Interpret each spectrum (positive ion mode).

spec = Spectrum(spectrum="S1", precursorCharge="1+", precMz=397.2006, peakList=[(397.2019, 100, "precursor"), (171.1201, 7), (147.0801, 4, "C10H11O+"), (133.0687, 5), (119.0862, 99, "C9H11+"), (117.0730, 10), (111.0410, 5)])
The ion is C24H29O5+. Retention 0.6 min.
Ranked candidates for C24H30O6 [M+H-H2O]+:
Dimethyldibenzylidene sorbitol, Cc1ccc(C2OC3COC(c4ccc(C)c(C)c4)OC3C(C(O)CO)O2)cc1C: 0.21
Cc1ccc(C)c(C2OC3COC(c4cc(C)ccc4C)OC3C(C(O)CO)O2)c1: 0.07
not listed: 0.72

spec = Spectrum(spectrum="S2", precursorCharge="1+", precMz=398.3270, peakList=[(398.3259, 100, "precursor"), (264.1325, 30), (263.1281, 14), (208.1040, 21), (207.1007, 28, "C12H15O3+"), (136.0839, 22), (135.0806, 31, "C9H11O+"), (133.0642, 16, "C9H9O+"), (120.0888, 13), (119.0860, 22, "C9H11+")])
[M+H]+ of CAR 16:1, C23H43NO4 (rule-based lipid annotation). Retention 1.2 min.

spec = Spectrum(spectrum="S3", precursorCharge="1+", precMz=410.3499, peakList=[(410.3441, 94, "precursor"), (393.3182, 100, "C21H45O6+"), (393.2294, 35), (357.2820, 11), (279.1613, 12), (239.1508, 92, "C10H23O6+"), (167.0339, 11), (149.0229, 98), (133.0854, 25), (89.0612, 24)])
Ion C21H48NO6+, likely [M+NH4]+ of C21H44O6; structure open. Class: Organooxygen compounds. Retention 1.5 min.
Ranked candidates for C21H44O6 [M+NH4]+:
2-[2-[2-[2-(2-undecoxyethoxy)ethoxy]ethoxy]ethoxy]ethanol, CCCCCCCCCCCOCCOCCOCCOCCOCCO: 0.38
CCCCCCC(C)CCCOCCOCCOCCOCCOCCO: 0.10
CCCCCCCC(C)CCOCCOCCOCCOCCOCCO: 0.10
CC(C)CCCCCCCCOCCOCCOCCOCCOCCO: 0.04
CCCCC(CC)CCCCOCCOCCOCCOCCOCCO: 0.03
not listed: 0.35

spec = Spectrum(spectrum="S4", precursorCharge="1+", precMz=480.3082, peakList=[(480.3075, 100, "precursor"), (462.2947, 28, "C23H45NO6P+"), (419.2595, 6, "C21H40O6P+"), (339.2902, 90, "C21H39O3+"), (308.2921, 9), (240.1008, 4), (223.0633, 3), (184.0719, 7, "C5H15NO4P+"), (124.9998, 4, "C2H6O4P+"), (104.1077, 9, "C5H14NO+")])
The ion is C23H47NO7P+. Class: Glycerophospholipids. Retention 1.9 min.

spec = Spectrum(spectrum="S5", precursorCharge="1+", precMz=298.2736, peakList=[(298.2748, 100, "precursor"), (281.2539, 3), (263.2392, 14, "C18H31O+"), (195.0335, 2), (157.1208, 1), (153.1316, 1), (136.9261, 4)])
The ion is C18H36NO2+. Retention 2.0 min.

spec = Spectrum(spectrum="S6", precursorCharge="1+", precMz=596.4067, peakList=[(579.4960, 11), (579.3895, 5, "C33H55O8+"), (561.4875, 70), (543.4720, 18), (543.3728, 19, "C33H51O6+"), (525.4719, 5), (468.3661, 6, "C27H50NO5+"), (403.3585, 100, "C27H47O2+"), (279.2311, 5, "C18H31O2+"), (137.0605, 20, "C8H9O2+")])
Ion C33H58NO8+, likely [M+NH4]+ of C33H54O8; structure open. Retention 2.8 min.

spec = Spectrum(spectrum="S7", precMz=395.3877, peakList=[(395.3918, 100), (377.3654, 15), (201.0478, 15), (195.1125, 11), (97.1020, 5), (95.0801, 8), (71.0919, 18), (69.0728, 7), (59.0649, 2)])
Unknown. Retention 3.8 min.

spec = Spectrum(spectrum="S8", precursorCharge="1+", precMz=695.5048, peakList=[(695.5055, 100, "precursor"), (636.4331, 36, "C34H64NNaO6P+"), (512.4813, 2), (512.4461, 22)])
Ion C37H73N2NaO6P+, likely [M+Na]+ of C37H73N2O6P; structure open. Class: Sphingolipids. Retention 4.6 min.

spec = Spectrum(spectrum="S9", precursorCharge="1+", precMz=687.5433, peakList=[(687.5393, 100, "precursor"), (486.2522, 2), (342.0206, 3), (184.0731, 54, "C5H15NO4P+"), (124.9969, 2)])
sphingomyelin; SM 33:2;O2; C38H75N2O6P; [M+H]+. Retention 5.4 min.

spec = Spectrum(spectrum="S10", precursorCharge="1+", precMz=760.6195, peakList=[(758.1277, 10), (186.0782, 27), (185.0762, 55), (184.0732, 100, "C5H15NO4P+"), (125.0002, 5, "C2H6O4P+")])
[M+H]+ of PC O-35:1, C43H86NO7P (rule-based lipid annotation). Retention 6.4 min.

spec = Spectrum(spectrum="S11", precursorCharge="1+", precMz=660.5533, peakList=[(660.5490, 100), (643.5212, 66), (625.5191, 64, "C41H69O4+"), (363.2876, 19, "C23H39O3+"), (361.2784, 12), (339.2883, 44, "C21H39O3+"), (337.2750, 39, "C21H37O3+"), (311.2569, 6, "C19H35O3+"), (289.2563, 5), (203.1821, 5)])
Level 4: C41H74NO5+. Retention 7.6 min.

spec = Spectrum(spectrum="S12", precursorCharge="1+", precMz=756.5532, peakList=[(756.5635, 100, "precursor"), (738.5919, 2), (721.5962, 4), (697.5004, 2), (615.5618, 10), (551.5077, 4), (483.3659, 10), (365.2921, 3), (364.2958, 4, "C19H43NO3P+"), (184.0735, 10, "C5H15NO4P+")])
Lipid: PC 34:3 (C42H78NO8P, [M+H]+). Only the total of carbons and double bonds is known. Retention 7.6 min.

spec = Spectrum(spectrum="S13", precursorCharge="1+", precMz=816.6860, peakList=[(816.6884, 100, "precursor"), (798.6902, 1), (758.5643, 12), (654.6286, 1), (186.0769, 3), (185.0752, 6), (184.0728, 18, "C5H15NO4P+")])
Level 3: PC O-39:1 | C47H94NO7P | [M+H]+. Retention 7.9 min.

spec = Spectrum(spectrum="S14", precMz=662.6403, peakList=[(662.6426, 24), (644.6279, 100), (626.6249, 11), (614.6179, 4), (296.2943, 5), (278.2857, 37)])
Not annotated. Retention 8.7 min.

spec = Spectrum(spectrum="S15", precursorCharge="1+", precMz=828.7067, peakList=[(828.6992, 100, "precursor"), (811.6717, 5), (810.7607, 11), (599.5019, 8, "C39H67O4+"), (573.4879, 11, "C37H65O4+"), (571.4742, 5, "C37H63O4+"), (559.4695, 3, "C36H63O4+"), (547.4705, 8, "C35H63O4+"), (533.4559, 7, "C34H61O4+"), (531.4419, 8, "C34H59O4+")])
The ion is best explained as C52H94NO6+. Retention 9.7 min.

spec = Spectrum(spectrum="S16", precursorCharge="1+", precMz=892.7360, peakList=[(892.7332, 100, "precursor"), (875.7049, 13), (857.6906, 1), (619.5258, 2, "C39H71O5+"), (599.4997, 7, "C39H67O4+"), (597.4832, 25, "C39H65O4+"), (595.4694, 15, "C39H63O4+"), (593.5089, 1), (577.5159, 1, "C37H69O4+"), (337.2731, 1, "C21H37O3+")])
The ion is C57H98NO6+. Class: Glycerolipids. Retention 9.7 min.

spec = Spectrum(spectrum="S17", precursorCharge="1+", precMz=780.6998, peakList=[(780.7058, 100, "precursor"), (563.5017, 5, "C36H67O4+"), (549.4883, 7, "C35H65O4+"), (537.4871, 10, "C34H65O4+"), (535.4703, 17, "C34H63O4+"), (523.4727, 8, "C33H63O4+"), (521.4554, 20, "C33H61O4+"), (509.4549, 28, "C32H61O4+"), (507.4394, 17, "C32H59O4+"), (481.4244, 8, "C30H57O4+")])
Ion C48H94NO6+, likely [M+NH4]+ of C48H90O6; structure open. Class: Glycerolipids. Retention 10.0 min.

spec = Spectrum(spectrum="S18", precursorCharge="1+", precMz=882.7509, peakList=[(882.7456, 100, "precursor"), (865.7012, 14), (601.5170, 27, "C39H69O4+"), (599.5014, 5, "C39H67O4+"), (597.4863, 6, "C39H65O4+"), (587.5004, 9, "C38H67O4+"), (585.4842, 9, "C38H65O4+"), (573.4860, 4, "C37H65O4+"), (198.0841, 3), (197.0799, 7, "C10H13O4+")])
triacylglycerol; TG 53:6; C56H96O6; [M+NH4]+. Retention 10.0 min.

spec = Spectrum(spectrum="S19", precursorCharge="1+", precMz=910.7850, peakList=[(910.7798, 100, "precursor"), (893.7587, 7, "C58H101O6+"), (892.8426, 14), (630.6141, 8, "C42H80NO2+"), (623.5007, 5, "C41H67O4+"), (613.5090, 3), (611.5010, 4, "C40H67O4+"), (589.5152, 15, "C38H69O4+"), (565.5182, 5, "C36H69O4+"), (563.5048, 5, "C36H67O4+")])
The ion is C58H104NO6+. Class: Glycerolipids. Retention 10.4 min.

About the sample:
Organism: Homo sapiens
Study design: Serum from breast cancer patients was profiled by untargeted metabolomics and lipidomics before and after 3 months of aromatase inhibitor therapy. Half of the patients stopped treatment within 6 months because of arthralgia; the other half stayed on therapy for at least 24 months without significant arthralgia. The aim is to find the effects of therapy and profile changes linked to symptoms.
Time: 3 months
Treatment: aromatase inhibitor therapy
Clinical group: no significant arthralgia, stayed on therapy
Material: serum
Method: positive mode
Project: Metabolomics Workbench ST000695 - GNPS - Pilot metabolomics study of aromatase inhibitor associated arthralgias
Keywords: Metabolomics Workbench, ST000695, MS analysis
